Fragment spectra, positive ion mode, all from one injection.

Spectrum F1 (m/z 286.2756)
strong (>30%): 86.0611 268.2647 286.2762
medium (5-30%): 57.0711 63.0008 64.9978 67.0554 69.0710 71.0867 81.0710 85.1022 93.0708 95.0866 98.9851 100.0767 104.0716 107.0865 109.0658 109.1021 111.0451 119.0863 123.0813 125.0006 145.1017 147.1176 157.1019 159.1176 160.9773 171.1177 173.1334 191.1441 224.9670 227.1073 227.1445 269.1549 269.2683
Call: Ion formula C17H36NO2+; adduct and structure open. Confidence 0.98. Retention time: 8.9 min.
Assigned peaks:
  m/z 57.0711 C4H9+
  m/z 67.0554 C5H7+
  m/z 69.0710 C5H9+
  m/z 71.0867 C5H11+
  m/z 81.0710 C6H9+
  m/z 85.1022 C6H13+
  m/z 86.0611 C4H8NO+
  m/z 93.0708 C7H9+ loss of C10H27NO2
  m/z 95.0866 C7H11+ loss of C10H25NO2
  m/z 100.0767 C5H10NO+ loss of C12H26O
  m/z 104.0716 C4H10NO2+ loss of C13H26
  m/z 107.0865 C8H11+ loss of C9H25NO2
  m/z 109.0658 C7H9O+ loss of C10H27NO
  m/z 109.1021 C8H13+ loss of C9H23NO2
  m/z 119.0863 C9H11+ loss of C8H25NO2
  m/z 147.1176 C11H15+ loss of C6H21NO2
  m/z 268.2647 C17H34NO+ loss of H2O
  m/z 286.2762 C17H36NO2+ precursor

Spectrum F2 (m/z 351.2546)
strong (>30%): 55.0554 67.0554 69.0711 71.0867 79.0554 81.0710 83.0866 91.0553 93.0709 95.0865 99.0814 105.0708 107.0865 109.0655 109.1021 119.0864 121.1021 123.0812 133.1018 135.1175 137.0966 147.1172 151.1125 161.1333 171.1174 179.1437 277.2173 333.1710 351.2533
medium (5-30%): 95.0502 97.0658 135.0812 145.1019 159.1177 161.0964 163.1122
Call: Ion formula C21H35O4+; adduct and structure open. Confidence 1.00. Retention time: 8.9 min.
Assigned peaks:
  m/z 55.0554 C4H7+
  m/z 67.0554 C5H7+
  m/z 69.0711 C5H9+
  m/z 71.0867 C5H11+
  m/z 79.0554 C6H7+
  m/z 81.0710 C6H9+
  m/z 83.0866 C6H11+
  m/z 91.0553 C7H7+
  m/z 93.0709 C7H9+
  m/z 95.0502 C6H7O+
  m/z 95.0865 C7H11+
  m/z 97.0658 C6H9O+
  m/z 99.0814 C6H11O+
  m/z 105.0708 C8H9+
  m/z 107.0865 C8H11+
  m/z 109.0655 C7H9O+
  m/z 109.1021 C8H13+
  m/z 119.0864 C9H11+
  m/z 135.1175 C10H15+
  m/z 137.0966 C9H13O+
  m/z 145.1019 C11H13+
  m/z 147.1172 C11H15+
  m/z 151.1125 C10H15O+
  m/z 159.1177 C12H15+ loss of C9H20O4
  m/z 161.0964 C11H13O+ loss of C10H22O3
  m/z 161.1333 C12H17+ loss of C9H18O4
  m/z 163.1122 C11H15O+ loss of C10H20O3
  m/z 171.1174 C13H15+ loss of C8H20O4
  m/z 179.1437 C12H19O+ loss of C9H16O3
  m/z 277.2173 C18H29O2+ loss of C3H6O2
  m/z 351.2533 C21H35O4+ precursor

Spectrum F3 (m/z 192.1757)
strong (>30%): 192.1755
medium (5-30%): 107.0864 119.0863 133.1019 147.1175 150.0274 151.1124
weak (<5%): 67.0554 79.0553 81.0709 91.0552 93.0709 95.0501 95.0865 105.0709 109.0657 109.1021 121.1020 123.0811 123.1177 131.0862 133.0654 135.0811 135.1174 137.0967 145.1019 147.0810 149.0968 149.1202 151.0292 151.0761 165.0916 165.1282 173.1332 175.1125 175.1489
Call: Ion formula C13H22N+; adduct and structure open. Confidence 0.99. Retention time: 8.9 min.
Assigned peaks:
  m/z 67.0554 C5H7+ loss of C8H15N
  m/z 79.0553 C6H7+ loss of C7H15N
  m/z 81.0709 C6H9+ loss of C7H13N
  m/z 91.0552 C7H7+ loss of C6H15N
  m/z 93.0709 C7H9+ loss of C6H13N
  m/z 95.0865 C7H11+ loss of C6H11N
  m/z 105.0709 C8H9+ loss of C5H13N
  m/z 107.0864 C8H11+ loss of C5H11N
  m/z 109.1021 C8H13+ loss of C5H9N
  m/z 119.0863 C9H11+ loss of C4H11N
  m/z 123.1177 C9H15+ loss of C4H7N
  m/z 135.1174 C10H15+ loss of C3H7N
  m/z 147.1175 C11H15+ loss of C2H7N
  m/z 175.1489 C13H19+ loss of NH3
  m/z 192.1755 C13H22N+ precursor

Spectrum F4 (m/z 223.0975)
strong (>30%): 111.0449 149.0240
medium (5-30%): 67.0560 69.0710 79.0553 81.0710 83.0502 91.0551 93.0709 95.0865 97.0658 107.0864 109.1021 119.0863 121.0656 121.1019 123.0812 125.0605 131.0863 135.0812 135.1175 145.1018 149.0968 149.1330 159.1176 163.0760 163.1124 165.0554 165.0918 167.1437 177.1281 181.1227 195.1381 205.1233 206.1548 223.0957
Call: Ion C12H15O4+, likely [M+H]+ of C12H14O4; structure open. Confidence 1.00. Retention time: 8.9 min.
Assigned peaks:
  m/z 69.0710 C5H9+ loss of C7H6O4
  m/z 79.0553 C6H7+ loss of C6H8O4
  m/z 81.0710 C6H9+ loss of C6H6O4
  m/z 83.0502 C5H7O+ loss of C7H8O3
  m/z 91.0551 C7H7+ loss of C5H8O4
  m/z 93.0709 C7H9+ loss of C5H6O4
  m/z 95.0865 C7H11+ loss of C5H4O4
  m/z 97.0658 C6H9O+ loss of C6H6O3
  m/z 107.0864 C8H11+ loss of C4H4O4
  m/z 109.1021 C8H13+ loss of C4H2O4
  m/z 111.0449 C6H7O2+ loss of C6H8O2
  m/z 119.0863 C9H11+ loss of C3H4O4
  m/z 121.0656 C8H9O+ loss of C4H6O3
  m/z 125.0605 C7H9O2+ loss of C5H6O2
  m/z 131.0863 C10H11+ loss of C2H4O4
  m/z 135.1175 C10H15+ loss of C2O4
  m/z 145.1018 C11H13+ loss of CH2O4
  m/z 149.0240 C8H5O3+ loss of C4H10O
  m/z 149.0968 C10H13O+ loss of C2H2O3
  m/z 163.0760 C10H11O2+ loss of C2H4O2
  m/z 165.0554 C9H9O3+ loss of C3H6O
  m/z 165.0918 C10H13O2+ loss of C2H2O2
  m/z 223.0957 C12H15O4+ precursor
Possible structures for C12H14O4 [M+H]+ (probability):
  Monobutyl phthalate, CCCCOC(=O)c1ccccc1C(=O)O (0.12)
  Diethyl phthalate, CCOC(=O)c1ccccc1C(=O)OCC (0.03)
  other (0.85)

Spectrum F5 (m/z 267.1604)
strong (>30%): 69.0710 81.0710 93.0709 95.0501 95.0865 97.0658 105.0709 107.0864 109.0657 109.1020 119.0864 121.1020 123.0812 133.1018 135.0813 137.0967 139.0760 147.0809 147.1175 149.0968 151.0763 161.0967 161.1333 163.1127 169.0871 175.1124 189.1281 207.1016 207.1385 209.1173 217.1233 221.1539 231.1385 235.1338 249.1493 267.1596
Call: Ion formula C15H23O4+; adduct and structure open. Confidence 1.00. Retention time: 8.9 min.
Assigned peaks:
  m/z 69.0710 C5H9+ loss of C10H14O4
  m/z 81.0710 C6H9+ loss of C9H14O4
  m/z 93.0709 C7H9+ loss of C8H14O4
  m/z 95.0501 C6H7O+ loss of C9H16O3
  m/z 95.0865 C7H11+ loss of C8H12O4
  m/z 97.0658 C6H9O+ loss of C9H14O3
  m/z 105.0709 C8H9+ loss of C7H14O4
  m/z 107.0864 C8H11+ loss of C7H12O4
  m/z 109.0657 C7H9O+ loss of C8H14O3
  m/z 109.1020 C8H13+ loss of C7H10O4
  m/z 119.0864 C9H11+ loss of C6H12O4
  m/z 137.0967 C9H13O+ loss of C6H10O3
  m/z 139.0760 C8H11O2+ loss of C7H12O2
  m/z 147.0809 C10H11O+ loss of C5H12O3
  m/z 147.1175 C11H15+ loss of C4H8O4
  m/z 149.0968 C10H13O+ loss of C5H10O3
  m/z 151.0763 C9H11O2+ loss of C6H12O2
  m/z 161.0967 C11H13O+ loss of C4H10O3
  m/z 161.1333 C12H17+ loss of C3H6O4
  m/z 163.1127 C11H15O+ loss of C4H8O3
  m/z 169.0871 C9H13O3+ loss of C6H10O
  m/z 175.1124 C12H15O+ loss of C3H8O3
  m/z 189.1281 C13H17O+ loss of C2H6O3
  m/z 207.1385 C13H19O2+ loss of C2H4O2
  m/z 217.1233 C14H17O2+ loss of CH6O2
  m/z 221.1539 C14H21O2+ loss of CH2O2
  m/z 231.1385 C15H19O2+ loss of 2 H2O
  m/z 235.1338 C14H19O3+ loss of CH4O
  m/z 249.1493 C15H21O3+ loss of H2O
  m/z 267.1596 C15H23O4+ precursor

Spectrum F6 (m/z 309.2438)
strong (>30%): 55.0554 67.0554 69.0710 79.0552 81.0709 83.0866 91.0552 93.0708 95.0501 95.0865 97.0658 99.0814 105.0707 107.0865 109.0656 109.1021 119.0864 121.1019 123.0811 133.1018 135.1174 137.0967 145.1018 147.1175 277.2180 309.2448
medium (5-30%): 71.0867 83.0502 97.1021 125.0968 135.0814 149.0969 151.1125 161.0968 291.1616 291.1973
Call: Ion C19H33O3+, likely [M+H]+ of C19H32O3; structure open. Confidence 0.71. Retention time: 8.9 min.
Assigned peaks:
  m/z 55.0554 C4H7+
  m/z 67.0554 C5H7+
  m/z 69.0710 C5H9+
  m/z 71.0867 C5H11+
  m/z 79.0552 C6H7+
  m/z 81.0709 C6H9+
  m/z 83.0502 C5H7O+
  m/z 83.0866 C6H11+
  m/z 91.0552 C7H7+
  m/z 93.0708 C7H9+
  m/z 95.0501 C6H7O+
  m/z 95.0865 C7H11+
  m/z 97.0658 C6H9O+
  m/z 97.1021 C7H13+
  m/z 99.0814 C6H11O+
  m/z 105.0707 C8H9+
  m/z 107.0865 C8H11+
  m/z 109.0656 C7H9O+
  m/z 109.1021 C8H13+
  m/z 119.0864 C9H11+ loss of C10H22O3
  m/z 125.0968 C8H13O+ loss of C11H20O2
  m/z 135.1174 C10H15+ loss of C9H18O3
  m/z 137.0967 C9H13O+ loss of C10H20O2
  m/z 145.1018 C11H13+ loss of C8H20O3
  m/z 147.1175 C11H15+ loss of C8H18O3
  m/z 149.0969 C10H13O+ loss of C9H20O2
  m/z 151.1125 C10H15O+ loss of C9H18O2
  m/z 161.0968 C11H13O+ loss of C8H20O2
  m/z 277.2180 C18H29O2+ loss of CH4O
  m/z 309.2448 C19H33O3+ precursor
Possible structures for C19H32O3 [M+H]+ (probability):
  9-methoxyoctadeca-10,12,15-trienoic acid, CCC=CCC=CC=CC(CCCCCCCC(=O)O)OC (0.06)
  methyl 9-methoxyheptadeca-10,12,15-trienoate, CC=CCC=CC=CC(CCCCCCCC(=O)OC)OC (0.04)
  other (0.90)

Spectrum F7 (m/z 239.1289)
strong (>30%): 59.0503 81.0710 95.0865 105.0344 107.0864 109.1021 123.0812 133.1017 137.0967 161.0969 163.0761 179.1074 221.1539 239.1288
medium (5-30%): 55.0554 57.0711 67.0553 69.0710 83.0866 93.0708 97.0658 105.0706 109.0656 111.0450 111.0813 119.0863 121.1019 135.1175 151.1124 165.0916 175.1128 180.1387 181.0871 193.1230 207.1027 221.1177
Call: Ion C13H19O4+, likely [M+H]+ of C13H18O4; structure open. Class: Benzene and substituted derivatives. Confidence 0.86. Retention time: 9.0 min.
Assigned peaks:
  m/z 55.0554 C4H7+ loss of C9H12O4
  m/z 57.0711 C4H9+ loss of C9H10O4
  m/z 59.0503 C3H7O+ loss of C10H12O3
  m/z 67.0553 C5H7+ loss of C8H12O4
  m/z 69.0710 C5H9+ loss of C8H10O4
  m/z 81.0710 C6H9+ loss of C7H10O4
  m/z 83.0866 C6H11+ loss of C7H8O4
  m/z 93.0708 C7H9+ loss of C6H10O4
  m/z 95.0865 C7H11+ loss of C6H8O4
  m/z 97.0658 C6H9O+ loss of C7H10O3
  m/z 105.0344 C7H5O+ loss of C6H14O3
  m/z 105.0706 C8H9+ loss of C5H10O4
  m/z 107.0864 C8H11+ loss of C5H8O4
  m/z 109.0656 C7H9O+ loss of C6H10O3
  m/z 109.1021 C8H13+ loss of C5H6O4
  m/z 111.0450 C6H7O2+ loss of C7H12O2
  m/z 111.0813 C7H11O+ loss of C6H8O3
  m/z 119.0863 C9H11+ loss of C4H8O4
  m/z 135.1175 C10H15+ loss of C3H4O4
  m/z 137.0967 C9H13O+ loss of C4H6O3
  m/z 151.1124 C10H15O+ loss of C3H4O3
  m/z 161.0969 C11H13O+ loss of C2H6O3
  m/z 163.0761 C10H11O2+ loss of C3H8O2
  m/z 165.0916 C10H13O2+ loss of C3H6O2
  m/z 175.1128 C12H15O+ loss of CH2O2 + H2O
  m/z 179.1074 C11H15O2+ loss of C2H4O2
  m/z 181.0871 C10H13O3+ loss of C3H6O
  m/z 193.1230 C12H17O2+ loss of CH2O2
  m/z 207.1027 C12H15O3+ loss of CH4O
  m/z 221.1177 C13H17O3+ loss of H2O
  m/z 239.1288 C13H19O4+ precursor

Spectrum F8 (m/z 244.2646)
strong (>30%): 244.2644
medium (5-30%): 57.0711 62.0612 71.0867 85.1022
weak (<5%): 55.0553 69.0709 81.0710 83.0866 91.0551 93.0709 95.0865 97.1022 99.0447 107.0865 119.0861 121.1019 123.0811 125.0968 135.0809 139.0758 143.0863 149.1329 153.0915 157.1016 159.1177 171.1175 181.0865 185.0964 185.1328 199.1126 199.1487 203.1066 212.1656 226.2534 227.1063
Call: Ion C15H34NO+, likely [M+H]+ of C15H33NO; structure open. Confidence 0.93. Retention time: 9.0 min.
Assigned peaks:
  m/z 55.0553 C4H7+ loss of C11H27NO
  m/z 57.0711 C4H9+ loss of C11H25NO
  m/z 62.0612 C2H8NO+ loss of C13H26
  m/z 69.0709 C5H9+ loss of C10H25NO
  m/z 71.0867 C5H11+ loss of C10H23NO
  m/z 81.0710 C6H9+ loss of C9H25NO
  m/z 83.0866 C6H11+ loss of C9H23NO
  m/z 85.1022 C6H13+ loss of C9H21NO
  m/z 95.0865 C7H11+ loss of C8H23NO
  m/z 97.1022 C7H13+ loss of C8H21NO
  m/z 226.2534 C15H32N+ loss of H2O
  m/z 244.2644 C15H34NO+ precursor

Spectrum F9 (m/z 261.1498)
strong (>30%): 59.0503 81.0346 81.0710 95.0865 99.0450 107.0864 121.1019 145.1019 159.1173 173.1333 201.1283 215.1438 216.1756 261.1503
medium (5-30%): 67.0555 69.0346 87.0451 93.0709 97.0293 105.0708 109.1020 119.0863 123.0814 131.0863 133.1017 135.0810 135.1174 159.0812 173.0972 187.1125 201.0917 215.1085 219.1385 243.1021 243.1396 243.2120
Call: Ion formula C16H21O3+; adduct and structure open. Confidence 1.00. Retention time: 9.0 min.
Assigned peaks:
  m/z 59.0503 C3H7O+
  m/z 67.0555 C5H7+ loss of C11H14O3
  m/z 69.0346 C4H5O+ loss of C12H16O2
  m/z 81.0346 C5H5O+ loss of C11H16O2
  m/z 81.0710 C6H9+ loss of C10H12O3
  m/z 87.0451 C4H7O2+ loss of C12H14O
  m/z 93.0709 C7H9+ loss of C9H12O3
  m/z 95.0865 C7H11+ loss of C9H10O3
  m/z 97.0293 C5H5O2+ loss of C11H16O
  m/z 99.0450 C5H7O2+ loss of C11H14O
  m/z 105.0708 C8H9+ loss of C8H12O3
  m/z 107.0864 C8H11+ loss of C8H10O3
  m/z 109.1020 C8H13+ loss of C8H8O3
  m/z 119.0863 C9H11+ loss of C7H10O3
  m/z 131.0863 C10H11+ loss of C6H10O3
  m/z 135.1174 C10H15+ loss of C6H6O3
  m/z 145.1019 C11H13+ loss of C5H8O3
  m/z 159.0812 C11H11O+ loss of C5H10O2
  m/z 159.1173 C12H15+ loss of C4H6O3
  m/z 173.0972 C12H13O+ loss of C4H8O2
  m/z 173.1333 C13H17+ loss of C3H4O3
  m/z 187.1125 C13H15O+ loss of C3H6O2
  m/z 201.0917 C13H13O2+ loss of C3H8O
  m/z 201.1283 C14H17O+ loss of C2H4O2
  m/z 215.1085 C14H15O2+ loss of C2H6O
  m/z 215.1438 C15H19O+ loss of CH2O2
  m/z 219.1385 C14H19O2+ loss of C2H2O
  m/z 243.1396 C16H19O2+ loss of H2O
  m/z 261.1503 C16H21O3+ precursor

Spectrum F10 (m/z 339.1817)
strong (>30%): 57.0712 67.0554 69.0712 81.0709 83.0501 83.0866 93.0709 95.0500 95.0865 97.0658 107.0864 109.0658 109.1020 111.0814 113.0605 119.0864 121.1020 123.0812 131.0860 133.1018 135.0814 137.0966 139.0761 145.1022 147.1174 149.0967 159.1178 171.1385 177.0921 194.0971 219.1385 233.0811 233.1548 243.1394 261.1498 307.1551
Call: Ion C18H27O6+, likely [M+H]+ of C18H26O6; structure open. Confidence 0.94. Retention time: 9.0 min.
Assigned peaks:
  m/z 57.0712 C4H9+
  m/z 67.0554 C5H7+
  m/z 69.0712 C5H9+
  m/z 81.0709 C6H9+
  m/z 83.0501 C5H7O+
  m/z 83.0866 C6H11+
  m/z 93.0709 C7H9+
  m/z 95.0500 C6H7O+
  m/z 95.0865 C7H11+
  m/z 97.0658 C6H9O+
  m/z 107.0864 C8H11+
  m/z 109.0658 C7H9O+
  m/z 109.1020 C8H13+
  m/z 111.0814 C7H11O+
  m/z 113.0605 C6H9O2+
  m/z 119.0864 C9H11+
  m/z 131.0860 C10H11+
  m/z 137.0966 C9H13O+
  m/z 139.0761 C8H11O2+
  m/z 145.1022 C11H13+ loss of C7H14O6
  m/z 147.1174 C11H15+ loss of C7H12O6
  m/z 149.0967 C10H13O+ loss of C8H14O5
  m/z 159.1178 C12H15+ loss of C6H12O6
  m/z 171.1385 C10H19O2+ loss of C8H8O4
  m/z 177.0921 C11H13O2+ loss of C7H14O4
  m/z 219.1385 C14H19O2+ loss of C4H8O4
  m/z 233.1548 C15H21O2+ loss of C3H6O4
  m/z 243.1394 C16H19O2+ loss of C2H8O4
  m/z 261.1498 C16H21O3+ loss of C2H6O3
  m/z 307.1551 C17H23O5+ loss of CH4O

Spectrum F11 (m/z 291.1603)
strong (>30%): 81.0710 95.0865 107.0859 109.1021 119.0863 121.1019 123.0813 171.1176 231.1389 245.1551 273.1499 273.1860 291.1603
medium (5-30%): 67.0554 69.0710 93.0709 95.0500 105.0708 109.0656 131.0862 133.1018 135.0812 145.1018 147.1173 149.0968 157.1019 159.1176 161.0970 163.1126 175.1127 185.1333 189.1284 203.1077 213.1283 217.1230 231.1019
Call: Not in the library, but it fragments like parthenolide (C=C1C(=O)OC2C1CCC(C)=CCCC1(C)OC21) offset by +42.0106 = +C2H2O. So [M+H]+ of C17H22O4. Treat the relationship as a lead only. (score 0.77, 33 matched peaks). Retention time: 9.0 min.
Assigned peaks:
  m/z 67.0554 C5H7+
  m/z 69.0710 C5H9+
  m/z 81.0710 C6H9+
  m/z 93.0709 C7H9+ loss of C10H14O4
  m/z 95.0865 C7H11+ loss of C10H12O4
  m/z 105.0708 C8H9+ loss of C9H14O4
  m/z 107.0859 C8H11+ loss of C9H12O4
  m/z 109.0656 C7H9O+ loss of C10H14O3
  m/z 109.1021 C8H13+ loss of C9H10O4
  m/z 119.0863 C9H11+ loss of C8H12O4
  m/z 131.0862 C10H11+ loss of C7H12O4
  m/z 145.1018 C11H13+ loss of C6H10O4
  m/z 147.1173 C11H15+ loss of C6H8O4
  m/z 149.0968 C10H13O+ loss of C7H10O3
  m/z 157.1019 C12H13+ loss of C5H10O4
  m/z 159.1176 C12H15+ loss of C5H8O4
  m/z 161.0970 C11H13O+ loss of C6H10O3
  m/z 163.1126 C11H15O+ loss of C6H8O3
  m/z 171.1176 C13H15+ loss of C4H8O4
  m/z 175.1127 C12H15O+ loss of C5H8O3
  m/z 185.1333 C14H17+ loss of C3H6O4
  m/z 189.1284 C13H17O+ loss of C4H6O3
  m/z 203.1077 C13H15O2+ loss of C4H8O2
  m/z 213.1283 C15H17O+ loss of C2H6O3
  m/z 217.1230 C14H17O2+ loss of C3H6O2
  m/z 231.1019 C14H15O3+ loss of C3H8O
  m/z 231.1389 C15H19O2+ loss of C2H4O2
  m/z 245.1551 C16H21O2+ loss of CH2O2
  m/z 273.1499 C17H21O3+ loss of H2O
  m/z 291.1603 C17H23O4+ precursor

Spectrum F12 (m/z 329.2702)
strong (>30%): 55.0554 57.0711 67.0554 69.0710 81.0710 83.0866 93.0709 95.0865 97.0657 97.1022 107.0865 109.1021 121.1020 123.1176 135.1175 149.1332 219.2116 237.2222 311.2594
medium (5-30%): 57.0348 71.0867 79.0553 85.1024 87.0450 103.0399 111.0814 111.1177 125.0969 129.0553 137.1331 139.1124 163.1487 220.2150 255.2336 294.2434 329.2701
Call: Ion formula C19H37O4+; adduct and structure open. Class: Glycerolipids. Confidence 1.00. Retention time: 9.0 min.
Assigned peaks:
  m/z 55.0554 C4H7+
  m/z 57.0348 C3H5O+
  m/z 57.0711 C4H9+
  m/z 67.0554 C5H7+
  m/z 69.0710 C5H9+
  m/z 71.0867 C5H11+
  m/z 79.0553 C6H7+
  m/z 81.0710 C6H9+
  m/z 83.0866 C6H11+
  m/z 85.1024 C6H13+
  m/z 87.0450 C4H7O2+
  m/z 93.0709 C7H9+
  m/z 95.0865 C7H11+
  m/z 97.0657 C6H9O+
  m/z 97.1022 C7H13+
  m/z 103.0399 C4H7O3+
  m/z 107.0865 C8H11+
  m/z 109.1021 C8H13+
  m/z 111.0814 C7H11O+
  m/z 111.1177 C8H15+
  m/z 123.1176 C9H15+
  m/z 125.0969 C8H13O+
  m/z 129.0553 C6H9O3+
  m/z 135.1175 C10H15+ loss of C9H22O4
  m/z 137.1331 C10H17+ loss of C9H20O4
  m/z 139.1124 C9H15O+ loss of C10H22O3
  m/z 149.1332 C11H17+ loss of C8H20O4
  m/z 163.1487 C12H19+ loss of C7H18O4
  m/z 219.2116 C16H27+ loss of C3H10O4
  m/z 237.2222 C16H29O+ loss of C3H8O3
  m/z 255.2336 C16H31O2+ loss of C3H6O2
  m/z 311.2594 C19H35O3+ loss of H2O
  m/z 329.2701 C19H37O4+ precursor

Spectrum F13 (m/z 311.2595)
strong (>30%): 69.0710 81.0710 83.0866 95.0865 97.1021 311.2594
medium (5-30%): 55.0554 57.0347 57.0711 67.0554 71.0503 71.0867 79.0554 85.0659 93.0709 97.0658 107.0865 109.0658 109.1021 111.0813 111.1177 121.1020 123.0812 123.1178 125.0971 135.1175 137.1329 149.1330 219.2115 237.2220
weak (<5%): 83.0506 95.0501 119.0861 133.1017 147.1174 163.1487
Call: Ion formula C19H35O3+; adduct and structure open. Class: Glycerolipids. Confidence 1.00. May be an in-source fragment of F12. Retention time: 9.0 min.
Assigned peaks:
  m/z 55.0554 C4H7+
  m/z 57.0347 C3H5O+
  m/z 57.0711 C4H9+
  m/z 67.0554 C5H7+
  m/z 69.0710 C5H9+
  m/z 71.0503 C4H7O+
  m/z 71.0867 C5H11+
  m/z 79.0554 C6H7+
  m/z 81.0710 C6H9+
  m/z 83.0506 C5H7O+
  m/z 83.0866 C6H11+
  m/z 85.0659 C5H9O+
  m/z 93.0709 C7H9+
  m/z 95.0501 C6H7O+
  m/z 95.0865 C7H11+
  m/z 97.0658 C6H9O+
  m/z 97.1021 C7H13+
  m/z 107.0865 C8H11+
  m/z 109.0658 C7H9O+
  m/z 109.1021 C8H13+
  m/z 111.0813 C7H11O+
  m/z 111.1177 C8H15+
  m/z 119.0861 C9H11+ loss of C10H24O3
  m/z 123.1178 C9H15+ loss of C10H20O3
  m/z 125.0971 C8H13O+ loss of C11H22O2
  m/z 135.1175 C10H15+ loss of C9H20O3
  m/z 137.1329 C10H17+ loss of C9H18O3
  m/z 147.1174 C11H15+ loss of C8H20O3
  m/z 149.1330 C11H17+ loss of C8H18O3
  m/z 163.1487 C12H19+ loss of C7H16O3
  m/z 219.2115 C16H27+ loss of C3H8O3
  m/z 237.2220 C16H29O+ loss of C3H6O2
  m/z 311.2594 C19H35O3+ precursor

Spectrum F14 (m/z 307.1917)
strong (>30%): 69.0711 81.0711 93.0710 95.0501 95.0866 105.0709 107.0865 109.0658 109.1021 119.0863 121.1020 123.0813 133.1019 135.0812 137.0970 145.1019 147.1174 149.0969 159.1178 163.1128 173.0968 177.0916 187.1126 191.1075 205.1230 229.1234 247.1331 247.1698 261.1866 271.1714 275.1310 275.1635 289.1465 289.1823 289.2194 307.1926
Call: Ion formula C18H27O4+; adduct and structure open. Confidence 0.98. Retention time: 9.0 min.
Assigned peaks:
  m/z 69.0711 C5H9+
  m/z 81.0711 C6H9+
  m/z 93.0710 C7H9+
  m/z 95.0501 C6H7O+
  m/z 95.0866 C7H11+
  m/z 105.0709 C8H9+
  m/z 107.0865 C8H11+
  m/z 109.0658 C7H9O+ loss of C11H18O3
  m/z 109.1021 C8H13+ loss of C10H14O4
  m/z 119.0863 C9H11+ loss of C9H16O4
  m/z 137.0970 C9H13O+ loss of C9H14O3
  m/z 145.1019 C11H13+ loss of C7H14O4
  m/z 147.1174 C11H15+ loss of C7H12O4
  m/z 149.0969 C10H13O+ loss of C8H14O3
  m/z 159.1178 C12H15+ loss of C6H12O4
  m/z 163.1128 C11H15O+ loss of C7H12O3
  m/z 173.0968 C12H13O+ loss of C6H14O3
  m/z 177.0916 C11H13O2+ loss of C7H14O2
  m/z 187.1126 C13H15O+ loss of C5H12O3
  m/z 191.1075 C12H15O2+ loss of C6H12O2
  m/z 205.1230 C13H17O2+ loss of C5H10O2
  m/z 229.1234 C15H17O2+ loss of C3H10O2
  m/z 247.1331 C15H19O3+ loss of C3H8O
  m/z 247.1698 C16H23O2+ loss of C2H4O2
  m/z 261.1866 C17H25O2+ loss of CH2O2
  m/z 271.1714 C18H23O2+ loss of 2 H2O
  m/z 289.1823 C18H25O3+ loss of H2O
  m/z 307.1926 C18H27O4+ precursor

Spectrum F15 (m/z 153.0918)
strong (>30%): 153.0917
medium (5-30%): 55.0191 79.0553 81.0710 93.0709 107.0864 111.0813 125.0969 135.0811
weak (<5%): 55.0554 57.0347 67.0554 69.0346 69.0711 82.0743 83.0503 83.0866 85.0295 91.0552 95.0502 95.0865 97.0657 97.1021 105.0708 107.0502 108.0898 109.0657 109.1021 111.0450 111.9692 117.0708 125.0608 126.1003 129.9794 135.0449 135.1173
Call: Ion formula C9H13O2+; adduct and structure open. Confidence 1.00. Retention time: 9.1 min.
Assigned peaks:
  m/z 55.0191 C3H3O+ loss of C6H10O
  m/z 55.0554 C4H7+ loss of C5H6O2
  m/z 57.0347 C3H5O+ loss of C6H8O
  m/z 67.0554 C5H7+ loss of C4H6O2
  m/z 69.0346 C4H5O+ loss of C5H8O
  m/z 69.0711 C5H9+ loss of C4H4O2
  m/z 79.0553 C6H7+ loss of C3H6O2
  m/z 81.0710 C6H9+ loss of C3H4O2
  m/z 83.0503 C5H7O+ loss of C4H6O
  m/z 83.0866 C6H11+ loss of C3H2O2
  m/z 85.0295 C4H5O2+ loss of C5H8
  m/z 91.0552 C7H7+ loss of C2H6O2
  m/z 93.0709 C7H9+ loss of C2H4O2
  m/z 95.0502 C6H7O+ loss of C3H6O
  m/z 95.0865 C7H11+ loss of C2H2O2
  m/z 97.0657 C6H9O+ loss of C3H4O
  m/z 97.1021 C7H13+ loss of C2O2
  m/z 105.0708 C8H9+ loss of CH4O2
  m/z 107.0502 C7H7O+ loss of C2H6O
  m/z 107.0864 C8H11+ loss of CH2O2
  m/z 109.0657 C7H9O+ loss of C2H4O
  m/z 109.1021 C8H13+ loss of CO2
  m/z 111.0450 C6H7O2+ loss of C3H6
  m/z 111.0813 C7H11O+ loss of C2H2O
  m/z 125.0608 C7H9O2+ loss of C2H4
  m/z 125.0969 C8H13O+ loss of CO
  m/z 153.0917 C9H13O2+ precursor

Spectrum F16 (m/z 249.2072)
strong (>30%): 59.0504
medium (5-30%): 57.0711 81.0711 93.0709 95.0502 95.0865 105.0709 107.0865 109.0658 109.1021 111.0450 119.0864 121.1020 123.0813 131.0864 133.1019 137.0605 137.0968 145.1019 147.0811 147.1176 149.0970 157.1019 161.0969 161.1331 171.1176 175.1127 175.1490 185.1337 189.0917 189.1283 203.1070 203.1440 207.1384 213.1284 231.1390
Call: Ion C13H29O4+, likely [M+H]+ of C13H28O4; structure open. Class: Organooxygen compounds. Confidence 0.93. Retention time: 9.1 min.
Assigned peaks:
  m/z 57.0711 C4H9+ loss of C9H20O4
  m/z 59.0504 C3H7O+ loss of C10H22O3
  m/z 81.0711 C6H9+ loss of C7H20O4
  m/z 93.0709 C7H9+ loss of C6H20O4
  m/z 95.0502 C6H7O+ loss of C7H22O3
  m/z 95.0865 C7H11+ loss of C6H18O4
  m/z 105.0709 C8H9+ loss of C5H20O4
  m/z 107.0865 C8H11+ loss of C5H18O4
  m/z 109.0658 C7H9O+ loss of C6H20O3
  m/z 109.1021 C8H13+ loss of C5H16O4
  m/z 119.0864 C9H11+ loss of C4H18O4
  m/z 147.1176 C11H15+ loss of C2H14O4
  m/z 161.1331 C12H17+ loss of CH12O4

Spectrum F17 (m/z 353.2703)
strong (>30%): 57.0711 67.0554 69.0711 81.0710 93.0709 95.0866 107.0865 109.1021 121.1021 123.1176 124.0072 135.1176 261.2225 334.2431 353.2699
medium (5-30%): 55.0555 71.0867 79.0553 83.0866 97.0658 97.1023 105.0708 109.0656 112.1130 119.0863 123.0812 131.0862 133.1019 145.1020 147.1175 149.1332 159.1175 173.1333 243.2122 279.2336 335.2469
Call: Ion formula C21H37O4+; adduct and structure open. Confidence 1.00. Retention time: 9.1 min.
Assigned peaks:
  m/z 55.0555 C4H7+
  m/z 57.0711 C4H9+
  m/z 67.0554 C5H7+
  m/z 69.0711 C5H9+
  m/z 71.0867 C5H11+
  m/z 79.0553 C6H7+
  m/z 81.0710 C6H9+
  m/z 83.0866 C6H11+
  m/z 93.0709 C7H9+
  m/z 95.0866 C7H11+
  m/z 97.0658 C6H9O+
  m/z 97.1023 C7H13+
  m/z 105.0708 C8H9+
  m/z 107.0865 C8H11+
  m/z 109.0656 C7H9O+
  m/z 109.1021 C8H13+
  m/z 119.0863 C9H11+
  m/z 123.1176 C9H15+
  m/z 131.0862 C10H11+
  m/z 135.1176 C10H15+
  m/z 145.1020 C11H13+
  m/z 147.1175 C11H15+
  m/z 149.1332 C11H17+
  m/z 159.1175 C12H15+ loss of C9H22O4
  m/z 173.1333 C13H17+ loss of C8H20O4
  m/z 243.2122 C18H27+ loss of C3H10O4
  m/z 261.2225 C18H29O+ loss of C3H8O3
  m/z 279.2336 C18H31O2+ loss of C3H6O2
  m/z 353.2699 C21H37O4+ precursor

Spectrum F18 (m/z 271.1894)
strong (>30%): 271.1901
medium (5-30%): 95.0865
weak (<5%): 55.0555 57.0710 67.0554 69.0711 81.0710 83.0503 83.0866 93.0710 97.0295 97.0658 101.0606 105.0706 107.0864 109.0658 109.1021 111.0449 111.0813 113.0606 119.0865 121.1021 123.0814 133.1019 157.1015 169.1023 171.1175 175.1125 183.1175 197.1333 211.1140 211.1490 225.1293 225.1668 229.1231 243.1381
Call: Ion C13H28NaO4+, likely [M+Na]+ of C13H28O4; structure open. Class: Organooxygen compounds. This ion alone may not settle the call. Confidence 0.90. Retention time: 9.1 min.
Assigned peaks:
  m/z 55.0555 C4H7+
  m/z 57.0710 C4H9+
  m/z 67.0554 C5H7+
  m/z 69.0711 C5H9+
  m/z 81.0710 C6H9+ loss of C7H19NaO4
  m/z 83.0503 C5H7O+ loss of C8H21NaO3
  m/z 83.0866 C6H11+ loss of C7H17NaO4
  m/z 93.0710 C7H9+ loss of C6H19NaO4
  m/z 95.0865 C7H11+ loss of C6H17NaO4
  m/z 97.0658 C6H9O+ loss of C7H19NaO3
  m/z 101.0606 C5H9O2+ loss of C8H19NaO2
  m/z 105.0706 C8H9+ loss of C5H19NaO4
  m/z 107.0864 C8H11+ loss of C5H17NaO4
  m/z 109.0658 C7H9O+ loss of C6H19NaO3
  m/z 109.1021 C8H13+ loss of C5H15NaO4
  m/z 111.0813 C7H11O+ loss of C6H17NaO3
  m/z 113.0606 C6H9O2+ loss of C7H19NaO2
  m/z 119.0865 C9H11+ loss of C4H17NaO4
  m/z 271.1901 C13H28NaO4+ precursor

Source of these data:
Listed for the study as a whole: Synechococcus, environmental samples
Instrument: Q Exactive
This injection: method: Pos mode, MS2
Project: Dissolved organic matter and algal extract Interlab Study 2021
